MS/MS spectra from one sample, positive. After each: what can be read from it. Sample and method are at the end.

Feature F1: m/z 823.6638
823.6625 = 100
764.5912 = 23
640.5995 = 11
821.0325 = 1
C46H93N2NaO6P+; most likely C46H93N2O6P as [M+Na]+. No structure assigned. Class: Sphingolipids. Confidence 0.99. Elutes at 481 s.

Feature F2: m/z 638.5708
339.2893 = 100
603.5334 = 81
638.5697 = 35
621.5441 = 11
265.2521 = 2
Main product ions: 621.5441 C39H73O5+, 603.5334 C39H71O4+, 339.2893 C21H39O3+. C39H76NO5+; most likely C39H72O5 as [M+NH4]+. No structure assigned. Class: Glycerolipids. Confidence 1.00. Elutes at 478 s.

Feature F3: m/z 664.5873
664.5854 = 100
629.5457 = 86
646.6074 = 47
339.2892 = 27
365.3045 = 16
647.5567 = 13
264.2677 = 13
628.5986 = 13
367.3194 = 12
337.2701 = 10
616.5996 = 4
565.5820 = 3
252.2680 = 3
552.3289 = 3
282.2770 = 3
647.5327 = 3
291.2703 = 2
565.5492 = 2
Assigned ions: 647.5567 C41H75O5+, 365.3045 C23H41O3+, 339.2892 C21H39O3+, 264.2677 C18H34N+. Level 3: DG 38:3 | C41H74O5 | [M+NH4]+. Elutes at 488 s.

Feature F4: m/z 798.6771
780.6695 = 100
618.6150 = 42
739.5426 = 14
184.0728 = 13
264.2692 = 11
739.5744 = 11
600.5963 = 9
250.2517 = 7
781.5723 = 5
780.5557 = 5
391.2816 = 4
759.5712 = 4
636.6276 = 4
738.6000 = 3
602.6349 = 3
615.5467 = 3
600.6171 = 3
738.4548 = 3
Main product ions: 780.6695 C47H90NO7+, 618.6150 C41H80NO2+. Level 4: C47H91NO8 | [M+H]+. Elutes at 489 s.

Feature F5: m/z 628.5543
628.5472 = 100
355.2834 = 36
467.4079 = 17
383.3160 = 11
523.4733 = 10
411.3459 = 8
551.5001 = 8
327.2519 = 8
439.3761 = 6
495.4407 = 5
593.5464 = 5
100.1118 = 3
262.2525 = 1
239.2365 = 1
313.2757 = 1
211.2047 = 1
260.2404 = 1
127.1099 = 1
Fragment formulas: 523.4733 C33H63O4+, 467.4079 C29H55O4+, 383.3160 C23H43O4+, 355.2834 C21H39O4+. C37H74NO6+; most likely C37H70O6 as [M+NH4]+. No structure assigned. Class: Glycerolipids. Confidence 0.94. Elutes at 496 s.

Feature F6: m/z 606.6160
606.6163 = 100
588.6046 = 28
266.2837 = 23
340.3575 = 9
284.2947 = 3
Main product ions: 588.6046 C40H78NO+, 340.3575 C22H46NO+, 284.2947 C18H38NO+, 266.2837 C18H36N+. The ion is C40H80NO2+. Class: Sphingolipids. Confidence 1.00. Elutes at 511 s.
Candidates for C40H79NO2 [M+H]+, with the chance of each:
  0.43 N-[(E,2S,3R)-3-hydroxyoctadec-4-en-2-yl]docosanamide, CCCCCCCCCCCCCC=CC(O)C(C)NC(=O)CCCCCCCCCCCCCCCCCCCCC
  0.03 CCCCCCCCCCCCCC=CC(O)CCNC(=O)CCCCCCCCCCCCCCCCCCCCC (in silico)
  0.03 CCCCCCCCCCCCCC=CCC(CO)NC(=O)CCCCCCCCCCCCCCCCCCCCC (in silico)
  0.51 something else

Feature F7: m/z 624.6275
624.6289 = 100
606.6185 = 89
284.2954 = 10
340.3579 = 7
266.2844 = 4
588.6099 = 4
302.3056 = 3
Cer 40:0;O2, C40H81NO3, [M+H]+ (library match). Compound class: ceramide. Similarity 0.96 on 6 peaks. Elutes at 514 s.

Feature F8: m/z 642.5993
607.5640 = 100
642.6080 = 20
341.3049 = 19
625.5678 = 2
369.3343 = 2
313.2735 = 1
Tentative composition C39H80NO5+. Elutes at 529 s.

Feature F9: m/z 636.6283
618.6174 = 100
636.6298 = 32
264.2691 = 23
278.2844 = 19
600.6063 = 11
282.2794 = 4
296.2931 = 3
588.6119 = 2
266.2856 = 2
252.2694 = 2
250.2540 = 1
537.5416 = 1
Fragments: 618.6174 C41H80NO2+, 264.2691 C18H34N+. C41H82NO3+; most likely C41H81NO3 as [M+H]+. No structure assigned. Class: Sphingolipids. Confidence 0.99. Elutes at 514 s.

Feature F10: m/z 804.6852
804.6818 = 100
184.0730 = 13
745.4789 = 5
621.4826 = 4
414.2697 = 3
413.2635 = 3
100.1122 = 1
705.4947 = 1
Assigned ions: 621.4826 C34H70O7P+, 184.0730 C5H15NO4P+. Level 3: PC O-38:0 | C46H94NO7P | [M+H]+. Sum composition; the individual chains are not resolved. Elutes at 525 s.

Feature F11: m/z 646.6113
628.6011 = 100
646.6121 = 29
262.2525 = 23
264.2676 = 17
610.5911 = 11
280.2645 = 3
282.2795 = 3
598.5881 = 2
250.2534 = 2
Peaks explained: 628.6011 C42H78NO2+, 262.2525 C18H32N+. The ion is C42H80NO3+. Class: Sphingolipids. Confidence 0.99. Elutes at 486 s.

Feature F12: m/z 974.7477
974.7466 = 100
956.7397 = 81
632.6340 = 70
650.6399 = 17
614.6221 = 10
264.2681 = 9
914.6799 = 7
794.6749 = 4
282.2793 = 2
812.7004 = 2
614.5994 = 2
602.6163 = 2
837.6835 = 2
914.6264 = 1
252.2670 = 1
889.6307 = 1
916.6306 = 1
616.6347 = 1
Main product ions: 956.7397 C54H102NO12+, 794.6749 C44H92NO10+, 632.6340 C42H82NO2+, 614.6221 C42H80NO+, 264.2681 C18H34N+. C54H104NO13+; most likely C54H103NO13 as [M+H]+. No structure assigned. Class: Sphingolipids. Confidence 1.00. Elutes at 487 s.

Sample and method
Organism: Homo sapiens
Treatment: rest
Material: plasma
Clinical group: scleroderma, low risk of PAH
Method: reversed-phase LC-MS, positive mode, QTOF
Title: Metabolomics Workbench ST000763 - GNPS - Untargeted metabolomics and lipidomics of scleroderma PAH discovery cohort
